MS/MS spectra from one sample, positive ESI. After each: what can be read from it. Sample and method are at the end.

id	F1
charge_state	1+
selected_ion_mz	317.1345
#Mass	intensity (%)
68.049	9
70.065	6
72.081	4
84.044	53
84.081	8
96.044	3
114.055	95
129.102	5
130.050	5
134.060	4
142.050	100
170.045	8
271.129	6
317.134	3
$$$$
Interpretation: Ion C13H21N2O7+, likely [M+H]+ of C13H20N2O7; structure open. Likely class: Carboxylic acids and derivatives. Confidence 0.90. tR 0.9 min.
Peak formulas, by exact mass: 317.134 C13H21N2O7+ (precursor); 271.129 C12H19N2O5+ (CH2O2 lost); 170.045 C7H8NO4+; 142.050 C6H8NO3+; 130.050 C5H8NO3+; 129.102 C6H13N2O+; 114.055 C5H8NO2+; 84.081 C5H10N+; 84.044 C4H6NO+; 70.065 C4H8N+; 68.049 C4H6N+

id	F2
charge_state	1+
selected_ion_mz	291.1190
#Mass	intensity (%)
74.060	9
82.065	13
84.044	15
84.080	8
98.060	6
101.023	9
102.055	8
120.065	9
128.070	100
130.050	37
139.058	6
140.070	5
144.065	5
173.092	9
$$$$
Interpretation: Ion C11H19N2O7+, likely [M+H]+ of C11H18N2O7; structure open. Likely class: Carboxylic acids and derivatives. Confidence 0.95. tR 0.9 min.
Peak formulas, by exact mass: 173.092 C7H13N2O3+; 144.065 C6H10NO3+; 140.070 C7H10NO2+; 130.050 C5H8NO3+; 128.070 C6H10NO2+; 120.065 C4H10NO3+; 102.055 C4H8NO2+; 101.023 C4H5O3+; 98.060 C5H8NO+; 84.080 C5H10N+; 84.044 C4H6NO+; 82.065 C5H8N+; 74.060 C3H8NO+
Ranked candidates for C11H18N2O7 [M+H]+: 13% CC(=O)NC(CCC(=O)NC(C(=O)O)C(C)O)C(=O)O (in silico); 87% not listed

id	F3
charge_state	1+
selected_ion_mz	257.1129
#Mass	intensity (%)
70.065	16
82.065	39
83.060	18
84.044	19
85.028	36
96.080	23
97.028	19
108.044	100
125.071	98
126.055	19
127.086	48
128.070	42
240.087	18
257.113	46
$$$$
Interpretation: Ion C11H17N2O5+, likely [M+H]+ of C11H16N2O5; structure open. Confidence 0.93. tR 0.9 min.
Peak formulas, by exact mass: 257.113 C11H17N2O5+ (precursor); 240.087 C11H14NO5+ (NH3 lost); 128.070 C6H10NO2+; 127.086 C6H11N2O+; 126.055 C6H8NO2+; 125.071 C6H9N2O+; 108.044 C6H6NO+; 97.028 C5H5O2+; 96.080 C6H10N+; 85.028 C4H5O2+; 84.044 C4H6NO+; 83.060 C4H7N2+; 82.065 C5H8N+; 70.065 C4H8N+
Ranked candidates for C11H16N2O5 [M+H]+: 31% 1-(beta-Ribofuranosyl)-1,4-dihydronicotinamide, NC(=O)C1=CN(C2OC(CO)C(O)C2O)C=CC1; 5% O=C(NC1OC(CO)C(O)C1O)C1C=NC=CC1; 64% not listed

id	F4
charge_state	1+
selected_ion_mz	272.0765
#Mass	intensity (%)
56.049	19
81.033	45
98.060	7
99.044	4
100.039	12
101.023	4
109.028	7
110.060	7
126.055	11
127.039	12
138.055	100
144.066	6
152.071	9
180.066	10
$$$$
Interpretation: Composition C11H14NO7+; not identified further. Confidence 1.00. tR 0.9 min.
Peak formulas, by exact mass: 180.066 C9H10NO3+ (C2H4O4 lost); 152.071 C8H10NO2+; 144.066 C6H10NO3+; 138.055 C7H8NO2+; 127.039 C6H7O3+; 126.055 C6H8NO2+; 110.060 C6H8NO+; 109.028 C6H5O2+; 100.039 C4H6NO2+; 99.044 C5H7O2+; 98.060 C5H8NO+; 81.033 C5H5O+; 56.049 C3H6N+
Ranked candidates: 25% 2-succinylamino-6-oxoheptanedioic acid, O=C(O)CCC(=O)NC(CCCC(=O)C(=O)O)C(=O)O as [M+H-H2O]+; 10% 2-(2,5-dioxopyrrolidin-1-yl)-6-oxoheptanedioic acid, O=C(O)C(=O)CCCC(C(=O)O)N1C(=O)CCC1=O as [M+H]+; 65% not listed

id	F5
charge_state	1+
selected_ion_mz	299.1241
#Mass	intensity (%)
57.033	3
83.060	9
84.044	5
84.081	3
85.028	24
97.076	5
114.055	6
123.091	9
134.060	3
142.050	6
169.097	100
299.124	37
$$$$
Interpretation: Composition C13H19N2O6+; not identified further. Likely class: Carboxylic acids and derivatives. Confidence 1.00. tR 0.9 min.
Peak formulas, by exact mass: 299.124 C13H19N2O6+ (precursor); 169.097 C8H13N2O2+; 142.050 C6H8NO3+; 123.091 C7H11N2+; 114.055 C5H8NO2+; 97.076 C5H9N2+; 85.028 C4H5O2+; 84.044 C4H6NO+; 83.060 C4H7N2+

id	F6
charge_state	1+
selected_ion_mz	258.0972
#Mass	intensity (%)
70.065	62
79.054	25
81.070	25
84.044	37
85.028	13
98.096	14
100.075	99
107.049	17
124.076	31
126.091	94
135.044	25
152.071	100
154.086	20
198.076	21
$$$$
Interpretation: Composition C11H16NO6+; not identified further. Confidence 0.99. tR 0.9 min.
Peak formulas, by exact mass: 198.076 C9H12NO4+ (C2H4O2 lost); 154.086 C8H12NO2+; 152.071 C8H10NO2+; 135.044 C8H7O2+; 126.091 C7H12NO+; 124.076 C7H10NO+; 107.049 C7H7O+; 100.075 C5H10NO+; 98.096 C6H12N+; 85.028 C4H5O2+; 84.044 C4H6NO+; 81.070 C6H9+; 79.054 C6H7+; 70.065 C4H8N+

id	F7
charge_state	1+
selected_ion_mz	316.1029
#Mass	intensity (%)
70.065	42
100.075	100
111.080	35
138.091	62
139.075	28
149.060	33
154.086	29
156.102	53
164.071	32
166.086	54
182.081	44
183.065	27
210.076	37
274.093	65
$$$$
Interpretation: Composition C13H18NO8+; not identified further. Confidence 0.96. tR 0.9 min.
Peak formulas, by exact mass: 274.093 C11H16NO7+ (C2H2O lost); 210.076 C10H12NO4+; 183.065 C9H11O4+; 182.081 C9H12NO3+; 166.086 C9H12NO2+; 164.071 C9H10NO2+; 156.102 C8H14NO2+; 154.086 C8H12NO2+; 149.060 C9H9O2+; 139.075 C8H11O2+; 138.091 C8H12NO+; 111.080 C7H11O+; 100.075 C5H10NO+; 70.065 C4H8N+

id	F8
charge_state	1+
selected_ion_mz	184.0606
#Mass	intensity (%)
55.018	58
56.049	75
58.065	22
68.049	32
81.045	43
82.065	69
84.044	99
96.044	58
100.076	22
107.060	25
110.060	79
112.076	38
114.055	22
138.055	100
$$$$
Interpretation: Composition C8H10NO4+; not identified further. Confidence 0.99. tR 0.9 min.
Peak formulas, by exact mass: 138.055 C7H8NO2+ (CH2O2 lost); 114.055 C5H8NO2+ (C3H2O2 lost); 112.076 C6H10NO+ (C2O3 lost); 110.060 C6H8NO+ (C2H2O3 lost); 100.076 C5H10NO+ (C3O3 lost); 96.044 C5H6NO+ (C3H4O3 lost); 84.044 C4H6NO+; 82.065 C5H8N+; 68.049 C4H6N+; 56.049 C3H6N+; 55.018 C3H3O+

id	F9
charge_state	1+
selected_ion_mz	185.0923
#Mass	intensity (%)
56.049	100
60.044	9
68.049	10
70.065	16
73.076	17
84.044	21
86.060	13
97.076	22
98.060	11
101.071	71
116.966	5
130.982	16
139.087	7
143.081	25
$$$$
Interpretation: Composition C8H13N2O3+; not identified further. Confidence 1.00. tR 0.9 min.
Peak formulas, by exact mass: 143.081 C6H11N2O2+ (C2H2O lost); 139.087 C7H11N2O+ (CH2O2 lost); 101.071 C4H9N2O+ (C4H4O2 lost); 98.060 C5H8NO+ (C3H5NO2 lost); 97.076 C5H9N2+ (C3H4O3 lost); 86.060 C4H8NO+ (C4H5NO2 lost); 84.044 C4H6NO+; 73.076 C3H9N2+; 70.065 C4H8N+; 68.049 C4H6N+; 60.044 C2H6NO+; 56.049 C3H6N+

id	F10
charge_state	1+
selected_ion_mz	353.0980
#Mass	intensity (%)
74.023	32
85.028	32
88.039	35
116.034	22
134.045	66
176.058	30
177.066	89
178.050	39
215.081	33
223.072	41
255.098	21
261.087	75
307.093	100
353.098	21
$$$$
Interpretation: Composition C15H17N2O8+; not identified further. Confidence 0.92. tR 0.9 min.
Peak formulas, by exact mass: 353.098 C15H17N2O8+ (precursor); 307.093 C14H15N2O6+ (CH2O2 lost); 261.087 C13H13N2O4+ (C2H4O4 lost); 255.098 C11H15N2O5+ (C4H2O3 lost); 223.072 C10H11N2O4+; 215.081 C12H11N2O2+; 178.050 C9H8NO3+; 177.066 C9H9N2O2+; 176.058 C9H8N2O2+•; 134.045 C4H8NO4+; 116.034 C4H6NO3+; 88.039 C3H6NO2+; 85.028 C4H5O2+; 74.023 C2H4NO2+

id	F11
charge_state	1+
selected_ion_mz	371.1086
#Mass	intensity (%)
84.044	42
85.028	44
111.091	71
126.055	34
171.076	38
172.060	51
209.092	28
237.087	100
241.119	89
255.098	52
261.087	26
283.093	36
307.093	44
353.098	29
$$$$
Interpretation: Ion C15H19N2O9+, likely [M+H]+ of C15H18N2O9; structure open. Confidence 0.86. tR 0.9 min.
Peak formulas, by exact mass: 353.098 C15H17N2O8+ (H2O lost); 283.093 C12H15N2O6+ (C3H4O3 lost); 261.087 C13H13N2O4+; 255.098 C11H15N2O5+; 241.119 C11H17N2O4+; 237.087 C11H13N2O4+; 209.092 C10H13N2O3+; 172.060 C7H10NO4+; 171.076 C7H11N2O3+; 126.055 C6H8NO2+; 111.091 C6H11N2+; 85.028 C4H5O2+; 84.044 C4H6NO+

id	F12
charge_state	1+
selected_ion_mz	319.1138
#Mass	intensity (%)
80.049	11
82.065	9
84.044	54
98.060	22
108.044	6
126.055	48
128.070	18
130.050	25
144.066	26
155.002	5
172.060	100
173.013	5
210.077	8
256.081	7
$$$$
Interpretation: Ion C12H19N2O8+, likely [M+H]+ of C12H18N2O8; structure open. Likely class: Carboxylic acids and derivatives. Confidence 0.97. tR 1.1 min.
Peak formulas, by exact mass: 256.081 C11H14NO6+ (CH5NO2 lost); 210.077 C10H12NO4+; 172.060 C7H10NO4+; 144.066 C6H10NO3+; 130.050 C5H8NO3+; 128.070 C6H10NO2+; 126.055 C6H8NO2+; 108.044 C6H6NO+; 98.060 C5H8NO+; 84.044 C4H6NO+; 82.065 C5H8N+; 80.049 C5H6N+
Ranked candidates for C12H18N2O8 [M+H]+: 12% NC(CCC(=O)NC(CCCC(=O)C(=O)O)C(=O)O)C(=O)O (in silico); 8% NC(CCCC(=O)C(=O)NC(CCC(=O)O)C(=O)O)C(=O)O (in silico); 5% 2-[(1-carboxy-4-oxopentyl)carbamoylamino]pentanedioic acid, CC(=O)CCC(NC(=O)NC(CCC(=O)O)C(=O)O)C(=O)O; 3% O=C(O)CCC1NC(O)CN(C(CCC(=O)O)C(=O)O)C1=O; 72% not listed

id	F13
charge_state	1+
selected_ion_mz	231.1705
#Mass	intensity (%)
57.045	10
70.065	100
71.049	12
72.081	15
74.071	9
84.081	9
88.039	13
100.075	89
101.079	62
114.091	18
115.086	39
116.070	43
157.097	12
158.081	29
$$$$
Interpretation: Ion C11H23N2O3+, likely [M+H]+ of C11H22N2O3; structure open. Likely class: Carboxylic acids and derivatives. Confidence 0.95. tR 1.1 min.
Peak formulas, by exact mass: 158.081 C7H12NO3+ (C4H11N lost); 157.097 C7H13N2O2+ (C4H10O lost); 116.070 C5H10NO2+; 115.086 C5H11N2O+; 114.091 C6H12NO+; 100.075 C5H10NO+; 88.039 C3H6NO2+; 84.081 C5H10N+; 72.081 C4H10N+; 71.049 C4H7O+; 70.065 C4H8N+; 57.045 C2H5N2+

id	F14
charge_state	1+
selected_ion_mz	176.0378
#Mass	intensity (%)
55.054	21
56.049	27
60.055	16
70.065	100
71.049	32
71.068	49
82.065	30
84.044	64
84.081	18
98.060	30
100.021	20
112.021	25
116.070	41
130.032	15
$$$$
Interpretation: Composition C6H10NO3S+; not identified further. Confidence 0.96. tR 1.1 min.
Peak formulas, by exact mass: 130.032 C5H8NOS+ (CH2O2 lost); 116.070 C5H10NO2+ (COS lost); 112.021 C5H6NS+ (CH2O2 + H2O lost); 100.021 C4H6NS+ (C2H4O3 lost); 98.060 C5H8NO+ (CH2O2S lost); 84.081 C5H10N+ (CO3S lost); 84.044 C4H6NO+ (C2H4O2S lost); 82.065 C5H8N+ (CH2O3S lost); 71.049 C4H7O+; 70.065 C4H8N+; 56.049 C3H6N+; 55.054 C4H7+

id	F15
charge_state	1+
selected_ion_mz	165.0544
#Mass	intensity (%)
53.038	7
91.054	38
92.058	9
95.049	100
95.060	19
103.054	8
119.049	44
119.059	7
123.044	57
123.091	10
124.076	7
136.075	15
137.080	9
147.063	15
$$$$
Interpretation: Composition C9H9O3+; not identified further. Confidence 1.00. tR 1.1 min.
Peak formulas, by exact mass: 123.044 C7H7O2+ (C2H2O lost); 119.049 C8H7O+ (CH2O2 lost); 103.054 C8H7+ (CH2O3 lost); 95.049 C6H7O+ (C3H2O2 lost); 91.054 C7H7+ (C2H2O3 lost); 53.038 C4H5+

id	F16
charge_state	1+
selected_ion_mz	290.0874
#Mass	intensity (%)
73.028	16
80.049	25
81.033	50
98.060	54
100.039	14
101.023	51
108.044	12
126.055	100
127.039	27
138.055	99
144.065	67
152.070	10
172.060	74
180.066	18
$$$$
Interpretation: Composition C11H16NO8+; not identified further. Likely class: Carboxylic acids and derivatives. Confidence 0.97. tR 1.1 min.
Peak formulas, by exact mass: 180.066 C9H10NO3+; 172.060 C7H10NO4+; 152.070 C8H10NO2+; 144.065 C6H10NO3+; 138.055 C7H8NO2+; 127.039 C6H7O3+; 126.055 C6H8NO2+; 108.044 C6H6NO+; 101.023 C4H5O3+; 100.039 C4H6NO2+; 98.060 C5H8NO+; 81.033 C5H5O+; 80.049 C5H6N+; 73.028 C3H5O2+

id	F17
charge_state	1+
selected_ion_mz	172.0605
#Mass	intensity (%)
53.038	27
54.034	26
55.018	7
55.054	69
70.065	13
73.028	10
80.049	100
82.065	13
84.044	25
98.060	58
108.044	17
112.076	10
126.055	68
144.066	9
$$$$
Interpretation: Composition C7H10NO4+; not identified further. Confidence 1.00. tR 1.1 min.
Peak formulas, by exact mass: 144.066 C6H10NO3+ (CO lost); 126.055 C6H8NO2+ (CH2O2 lost); 108.044 C6H6NO+ (CH2O2 + H2O lost); 98.060 C5H8NO+ (C2H2O3 lost); 84.044 C4H6NO+ (C3H4O3 lost); 82.065 C5H8N+ (C2H2O4 lost); 80.049 C5H6N+ (C2H4O4 lost); 73.028 C3H5O2+ (C4H5NO2 lost); 70.065 C4H8N+; 55.054 C4H7+; 55.018 C3H3O+; 54.034 C3H4N+; 53.038 C4H5+

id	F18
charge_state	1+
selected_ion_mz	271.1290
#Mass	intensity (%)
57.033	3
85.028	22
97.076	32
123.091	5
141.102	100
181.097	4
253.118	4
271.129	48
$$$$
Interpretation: Composition C12H19N2O5+; not identified further. Likely class: Carboxylic acids and derivatives. Confidence 0.98. tR 1.1 min.
Peak formulas, by exact mass: 271.129 C12H19N2O5+ (precursor); 141.102 C7H13N2O+; 123.091 C7H11N2+; 97.076 C5H9N2+; 85.028 C4H5O2+

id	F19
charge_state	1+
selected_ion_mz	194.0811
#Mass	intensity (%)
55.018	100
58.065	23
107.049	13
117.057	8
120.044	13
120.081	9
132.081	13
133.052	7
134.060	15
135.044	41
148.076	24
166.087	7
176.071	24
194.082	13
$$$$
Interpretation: Composition C10H12NO3+; not identified further. Confidence 0.99. tR 1.2 min.
Peak formulas, by exact mass: 194.082 C10H12NO3+ (precursor); 176.071 C10H10NO2+ (H2O lost); 166.087 C9H12NO2+ (CO lost); 148.076 C9H10NO+ (CH2O2 lost); 135.044 C8H7O2+ (C2H5NO lost); 134.060 C8H8NO+ (C2H4O2 lost); 132.081 C9H10N+ (CH2O3 lost); 120.081 C8H10N+ (C2H2O3 lost); 120.044 C7H6NO+ (C3H6O2 lost); 107.049 C7H7O+ (C3H5NO2 lost); 58.065 C3H8N+; 55.018 C3H3O+

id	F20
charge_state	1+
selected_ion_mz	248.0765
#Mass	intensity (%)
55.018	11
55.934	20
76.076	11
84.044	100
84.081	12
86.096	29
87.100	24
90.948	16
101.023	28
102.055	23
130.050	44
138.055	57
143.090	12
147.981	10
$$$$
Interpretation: Ion C9H14NO7+, likely [M+H]+ of C9H13NO7; structure open. Likely class: Carboxylic acids and derivatives. Confidence 0.97. tR 1.2 min.
Peak formulas, by exact mass: 138.055 C7H8NO2+; 130.050 C5H8NO3+; 102.055 C4H8NO2+; 101.023 C4H5O3+; 86.096 C5H12N+; 84.081 C5H10N+; 84.044 C4H6NO+; 76.076 C3H10NO+; 55.018 C3H3O+
Ranked candidates for C9H13NO7 [M+H]+: 49% N(2)-Succinylglutamate, O=C(O)CCC(=O)NC(CCC(=O)O)C(=O)O; 51% not listed

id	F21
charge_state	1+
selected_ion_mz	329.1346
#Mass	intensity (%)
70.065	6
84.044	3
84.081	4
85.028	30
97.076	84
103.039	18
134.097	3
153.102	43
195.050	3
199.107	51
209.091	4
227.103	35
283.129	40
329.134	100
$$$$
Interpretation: Composition C14H21N2O7+; not identified further. Confidence 0.98. tR 1.2 min.
Peak formulas, by exact mass: 329.134 C14H21N2O7+ (precursor); 283.129 C13H19N2O5+ (CH2O2 lost); 227.103 C10H15N2O4+; 209.091 C10H13N2O3+; 199.107 C9H15N2O3+; 153.102 C8H13N2O+; 103.039 C4H7O3+; 97.076 C5H9N2+; 85.028 C4H5O2+; 84.081 C5H10N+; 70.065 C4H8N+

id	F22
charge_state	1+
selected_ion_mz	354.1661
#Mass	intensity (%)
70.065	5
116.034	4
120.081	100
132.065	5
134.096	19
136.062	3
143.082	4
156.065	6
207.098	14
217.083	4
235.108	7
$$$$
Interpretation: Ion C16H24N3O6+, likely [M+H]+ of C16H23N3O6; structure open. Likely class: Carboxylic acids and derivatives. Confidence 0.96. tR 1.2 min.
Peak formulas, by exact mass: 207.098 C7H15N2O5+; 156.065 C7H10NO3+; 134.096 C9H12N+; 132.065 C5H10NO3+; 120.081 C8H10N+; 116.034 C4H6NO3+; 70.065 C4H8N+

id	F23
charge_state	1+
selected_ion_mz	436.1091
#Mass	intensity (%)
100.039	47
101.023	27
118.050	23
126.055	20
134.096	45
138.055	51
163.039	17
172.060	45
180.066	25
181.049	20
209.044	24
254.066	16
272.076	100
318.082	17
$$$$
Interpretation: Level 4: C16H22NO13+. tR 1.2 min.
Peak formulas, by exact mass: 318.082 C12H16NO9+; 272.076 C11H14NO7+; 254.066 C11H12NO6+; 209.044 C10H9O5+; 181.049 C9H9O4+; 180.066 C9H10NO3+; 172.060 C7H10NO4+; 163.039 C9H7O3+; 101.023 C4H5O3+

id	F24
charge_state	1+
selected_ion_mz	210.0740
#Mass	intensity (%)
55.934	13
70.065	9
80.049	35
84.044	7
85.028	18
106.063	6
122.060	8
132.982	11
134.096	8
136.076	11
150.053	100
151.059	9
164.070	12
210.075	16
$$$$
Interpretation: Composition C8H13NNaO4+; not identified further. Another ion of the same compound would help confirm this. Confidence 0.98. tR 1.3 min.
Peak formulas, by exact mass: 210.075 C8H13NNaO4+ (precursor); 150.053 C6H9NNaO2+ (C2H4O2 lost); 136.076 C8H10NO+ (H3NaO3 lost); 122.060 C7H8NO+ (CH5NaO3 lost); 106.063 C5H9NNa+; 85.028 C4H5O2+; 84.044 C4H6NO+; 80.049 C5H6N+; 70.065 C4H8N+

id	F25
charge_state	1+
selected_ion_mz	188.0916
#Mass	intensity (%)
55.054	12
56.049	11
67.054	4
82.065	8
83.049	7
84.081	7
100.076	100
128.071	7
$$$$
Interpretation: Composition C8H14NO4+; not identified further. Likely class: Carboxylic acids and derivatives. May be an in-source fragment. Confidence 1.00. tR 1.3 min.
Peak formulas, by exact mass: 128.071 C6H10NO2+ (C2H4O2 lost); 100.076 C5H10NO+ (C3H4O3 lost); 84.081 C5H10N+; 83.049 C5H7O+; 82.065 C5H8N+; 67.054 C5H7+; 56.049 C3H6N+; 55.054 C4H7+

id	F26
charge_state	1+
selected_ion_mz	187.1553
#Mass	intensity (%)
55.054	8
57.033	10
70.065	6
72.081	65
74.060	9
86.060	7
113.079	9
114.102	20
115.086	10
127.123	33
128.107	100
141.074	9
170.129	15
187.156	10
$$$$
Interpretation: Ion C8H19N4O+, likely [M+H]+ of C8H18N4O; structure open. Confidence 0.94. tR 1.3 min.
Peak formulas, by exact mass: 187.156 C8H19N4O+ (precursor); 170.129 C8H16N3O+ (NH3 lost); 128.107 C7H14NO+ (CH5N3 lost); 127.123 C7H15N2+ (CH4N2O lost); 115.086 C5H11N2O+ (C3H8N2 lost); 114.102 C5H12N3+ (C3H7NO lost); 86.060 C4H8NO+; 74.060 C3H8NO+; 72.081 C4H10N+; 70.065 C4H8N+; 57.033 C3H5O+; 55.054 C4H7+
Ranked candidates for C8H18N4O [M+H]+: 36% C3:0 Agmatine, CCC(=O)NCCCCNC(=N)N; 12% CC(=O)CNCCCCNC(=N)N; 4% CCC(=O)NC(=N)NCCCCN (in silico); 48% not listed

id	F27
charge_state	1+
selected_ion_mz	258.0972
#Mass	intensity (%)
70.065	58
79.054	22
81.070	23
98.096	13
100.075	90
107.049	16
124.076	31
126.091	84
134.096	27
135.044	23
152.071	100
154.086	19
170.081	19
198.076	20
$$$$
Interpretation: Composition C11H16NO6+; not identified further. Confidence 0.99. tR 1.3 min.
Peak formulas, by exact mass: 198.076 C9H12NO4+ (C2H4O2 lost); 170.081 C8H12NO3+ (C3H4O3 lost); 154.086 C8H12NO2+; 152.071 C8H10NO2+; 135.044 C8H7O2+; 134.096 C9H12N+; 126.091 C7H12NO+; 124.076 C7H10NO+; 107.049 C7H7O+; 100.075 C5H10NO+; 98.096 C6H12N+; 81.070 C6H9+; 79.054 C6H7+; 70.065 C4H8N+

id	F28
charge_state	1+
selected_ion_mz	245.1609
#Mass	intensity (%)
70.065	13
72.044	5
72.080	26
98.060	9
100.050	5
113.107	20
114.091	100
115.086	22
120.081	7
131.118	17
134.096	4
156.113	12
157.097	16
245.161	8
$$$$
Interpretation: Ion C10H21N4O3+, likely [M+H]+ of C10H20N4O3; structure open. Confidence 0.93. tR 1.3 min.
Peak formulas, by exact mass: 245.161 C10H21N4O3+ (precursor); 157.097 C7H13N2O2+ (C3H8N2O lost); 156.113 C7H14N3O+ (C3H7NO2 lost); 131.118 C6H15N2O+; 120.081 C8H10N+; 115.086 C5H11N2O+; 114.091 C6H12NO+; 113.107 C6H13N2+; 100.050 C3H6N3O+; 98.060 C5H8NO+; 72.080 C4H10N+; 72.044 C3H6NO+; 70.065 C4H8N+

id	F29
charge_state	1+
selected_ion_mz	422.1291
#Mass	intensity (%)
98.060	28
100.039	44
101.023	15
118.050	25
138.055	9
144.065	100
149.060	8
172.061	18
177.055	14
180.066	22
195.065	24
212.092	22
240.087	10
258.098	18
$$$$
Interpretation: Ion C16H24NO12+, likely [M+H]+ of C16H23NO12; structure open. Confidence 0.96. tR 1.3 min.
Peak formulas, by exact mass: 258.098 C11H16NO6+; 240.087 C11H14NO5+; 212.092 C10H14NO4+; 195.065 C10H11O4+; 180.066 C9H10NO3+; 177.055 C10H9O3+; 172.061 C7H10NO4+; 149.060 C9H9O2+; 144.065 C6H10NO3+; 138.055 C7H8NO2+; 118.050 C4H8NO3+; 101.023 C4H5O3+; 100.039 C4H6NO2+; 98.060 C5H8NO+

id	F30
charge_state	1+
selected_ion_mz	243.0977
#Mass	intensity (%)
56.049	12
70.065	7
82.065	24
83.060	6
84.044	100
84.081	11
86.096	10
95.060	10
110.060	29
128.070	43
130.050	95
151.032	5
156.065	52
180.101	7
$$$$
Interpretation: Composition C10H15N2O5+; not identified further. Likely class: Carboxylic acids and derivatives. Confidence 0.98. tR 1.3 min.
Peak formulas, by exact mass: 156.065 C7H10NO3+ (C3H5NO2 lost); 130.050 C5H8NO3+; 128.070 C6H10NO2+; 110.060 C6H8NO+; 95.060 C5H7N2+; 86.096 C5H12N+; 84.081 C5H10N+; 84.044 C4H6NO+; 83.060 C4H7N2+; 82.065 C5H8N+; 70.065 C4H8N+; 56.049 C3H6N+

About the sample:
Source: Amycolatopsis japonicum
Mass spectrometer: Orbitrap ID-X
Preparation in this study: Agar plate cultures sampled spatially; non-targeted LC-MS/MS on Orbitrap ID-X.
Setting: agar plate
Genotype: EDDS gene deletion mutant
Data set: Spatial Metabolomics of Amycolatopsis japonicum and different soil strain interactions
